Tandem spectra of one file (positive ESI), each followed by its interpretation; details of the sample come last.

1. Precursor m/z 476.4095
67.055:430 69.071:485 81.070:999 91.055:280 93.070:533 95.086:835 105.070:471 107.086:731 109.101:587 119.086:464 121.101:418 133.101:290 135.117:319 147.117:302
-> C30H54NO3+; most likely C30H50O3 as [M+NH4]+. No structure assigned. Likely class: Prenol lipids. Estimated probability 0.93. Collision energy 27.5.
Assigned peaks: 67.055 C5H7+; 69.071 C5H9+; 81.070 C6H9+; 91.055 C7H7+; 93.070 C7H9+; 95.086 C7H11+; 105.070 C8H9+; 107.086 C8H11+; 109.101 C8H13+; 119.086 C9H11+; 121.101 C9H13+; 133.101 C10H13+; 135.117 C10H15+; 147.117 C11H15+

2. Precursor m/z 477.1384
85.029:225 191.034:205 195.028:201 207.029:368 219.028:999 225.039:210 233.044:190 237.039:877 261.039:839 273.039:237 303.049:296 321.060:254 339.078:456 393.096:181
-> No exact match. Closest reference: Hemiphloin, O=C1CC(c2ccc(O)cc2)Oc2cc(O)c(C3OC(CO)C(O)C(O)C3O)c(O)c21 ([M+H]+ 435.1286), shifted by +42.0106 (+C2H2O). Formula C23H24O11, [M+H]+. The scaffold is a hypothesis. Collision energy 27.5.
Assigned peaks: 85.029 C4H5O2+; 191.034 C10H7O4+; 195.028 C9H7O5+; 207.029 C10H7O5+; 219.028 C11H7O5+; 225.039 C10H9O6+; 233.044 C12H9O5+; 237.039 C11H9O6+; 261.039 C13H9O6+; 273.039 C14H9O6+; 303.049 C15H11O7+ (loss of C8H14O4)

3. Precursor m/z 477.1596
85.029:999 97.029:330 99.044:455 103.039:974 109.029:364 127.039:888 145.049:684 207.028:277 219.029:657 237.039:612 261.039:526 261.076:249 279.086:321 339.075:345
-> C20H29O13+; most likely C20H28O13 as [M+H]+. No structure assigned. Estimated probability 0.93. Collision energy 27.5.
Assigned peaks: 85.029 C4H5O2+; 97.029 C5H5O2+; 99.044 C5H7O2+; 103.039 C4H7O3+; 109.029 C6H5O2+; 127.039 C6H7O3+; 145.049 C6H9O4+; 207.028 C10H7O5+; 219.029 C11H7O5+; 237.039 C11H9O6+; 261.039 C13H9O6+; 261.076 C14H13O5+; 279.086 C14H15O6+ (loss of C6H14O7)

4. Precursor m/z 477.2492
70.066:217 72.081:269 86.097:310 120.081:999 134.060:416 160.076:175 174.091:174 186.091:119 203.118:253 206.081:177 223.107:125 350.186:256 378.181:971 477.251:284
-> C27H33N4O4+; most likely C27H32N4O4 as [M+H]+. No structure assigned. Likely class: Carboxylic acids and derivatives. Estimated probability 0.92. Collision energy 27.5.
Assigned peaks: 70.066 C4H8N+; 72.081 C4H10N+; 86.097 C5H12N+; 120.081 C8H10N+; 134.060 C8H8NO+; 160.076 C10H10NO+; 174.091 C11H12NO+; 186.091 C12H12NO+; 203.118 C12H15N2O+; 206.081 C11H12NO3+; 223.107 C11H15N2O3+; 350.186 C21H24N3O2+ (loss of C6H9NO2); 378.181 C22H24N3O3+ (loss of C5H9NO); 477.251 precursor
Candidates for C27H32N4O4 [M+H]+, with the chance of each: CC(C)C(N)C(=O)N1CCC2Oc3ccc(cc3)C=CNC(=O)C(Cc3ccccc3)NC(=O)C21 (in silico): 18%; not listed: 82%

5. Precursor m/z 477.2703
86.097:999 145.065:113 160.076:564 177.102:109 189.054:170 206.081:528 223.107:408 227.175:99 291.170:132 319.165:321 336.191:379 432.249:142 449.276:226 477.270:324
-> C24H37N4O6+; most likely C24H36N4O6 as [M+H]+. No structure assigned. Likely class: Carboxylic acids and derivatives. Estimated probability 0.97. Collision energy 27.5.
Assigned peaks: 86.097 C5H12N+; 145.065 C10H9O+; 160.076 C10H10NO+; 177.102 C10H13N2O+; 189.054 C11H9O3+; 206.081 C11H12NO3+; 223.107 C11H15N2O3+; 227.175 C12H23N2O2+; 291.170 C16H23N2O3+ (loss of C8H14N2O3); 319.165 C17H23N2O4+ (loss of C7H14N2O2); 336.191 C17H26N3O4+ (loss of C7H11NO2); 432.249 C23H34N3O5+ (loss of CH3NO); 449.276 C23H37N4O5+ (loss of CO); 477.270 precursor

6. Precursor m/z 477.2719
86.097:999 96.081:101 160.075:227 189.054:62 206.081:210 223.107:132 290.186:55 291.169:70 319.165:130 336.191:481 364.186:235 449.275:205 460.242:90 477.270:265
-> C24H37N4O6+; most likely C24H36N4O6 as [M+H]+. No structure assigned. Likely class: Carboxylic acids and derivatives. Estimated probability 0.97. Collision energy 27.5.
Assigned peaks: 86.097 C5H12N+; 96.081 C6H10N+; 160.075 C10H10NO+; 189.054 C11H9O3+; 206.081 C11H12NO3+; 223.107 C11H15N2O3+; 290.186 C16H24N3O2+ (loss of C8H13NO4); 336.191 C17H26N3O4+ (loss of C7H11NO2); 364.186 C18H26N3O5+ (loss of C6H11NO); 449.275 C23H37N4O5+ (loss of CO); 477.270 precursor

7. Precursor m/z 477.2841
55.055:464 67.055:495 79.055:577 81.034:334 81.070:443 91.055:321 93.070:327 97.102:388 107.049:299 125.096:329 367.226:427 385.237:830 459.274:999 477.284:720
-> Ion formula C27H41O7+; adduct and structure open. Estimated probability 0.95. Collision energy 27.5.
Assigned peaks: 55.055 C4H7+; 67.055 C5H7+; 79.055 C6H7+; 81.034 C5H5O+; 81.070 C6H9+; 91.055 C7H7+; 93.070 C7H9+; 97.102 C7H13+; 107.049 C7H7O+; 125.096 C8H13O+; 367.226 C24H31O3+ (loss of C3H10O4); 385.237 C24H33O4+ (loss of C3H8O3); 459.274 C27H39O6+ (loss of H2O); 477.284 precursor

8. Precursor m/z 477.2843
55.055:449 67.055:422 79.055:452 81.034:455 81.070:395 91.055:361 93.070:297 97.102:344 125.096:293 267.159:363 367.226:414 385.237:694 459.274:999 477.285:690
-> Ion formula C27H41O7+; adduct and structure open. Estimated probability 0.95. Collision energy 27.5.
Assigned peaks: 55.055 C4H7+; 67.055 C5H7+; 79.055 C6H7+; 81.034 C5H5O+; 81.070 C6H9+; 91.055 C7H7+; 93.070 C7H9+; 97.102 C7H13+; 125.096 C8H13O+; 267.159 C15H23O4+; 367.226 C24H31O3+ (loss of C3H10O4); 385.237 C24H33O4+ (loss of C3H8O3); 459.274 C27H39O6+ (loss of H2O); 477.285 precursor

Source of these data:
Species named by the depositors: Ziziphus jujuba
MS platform: Q Exactive
Study: Reference metabolome of Ziziphus jujuba, several tissues, redundant spectra removed
